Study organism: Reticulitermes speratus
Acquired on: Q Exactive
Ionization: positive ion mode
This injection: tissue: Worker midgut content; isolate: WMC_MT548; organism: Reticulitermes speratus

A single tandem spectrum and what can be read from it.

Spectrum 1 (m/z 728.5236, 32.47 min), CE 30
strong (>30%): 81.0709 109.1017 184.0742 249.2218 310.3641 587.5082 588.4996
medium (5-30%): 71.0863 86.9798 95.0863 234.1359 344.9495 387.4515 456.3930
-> Precursor ion composition C40H75NO8P+; no structure assigned.
Peak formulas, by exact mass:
71.0863: C5H11+
81.0709: C6H9+
95.0863: C7H11+
109.1017: C8H13+
184.0742: C5H15NO4P+
249.2218: C17H29O+
588.4996: C37H66NO4+
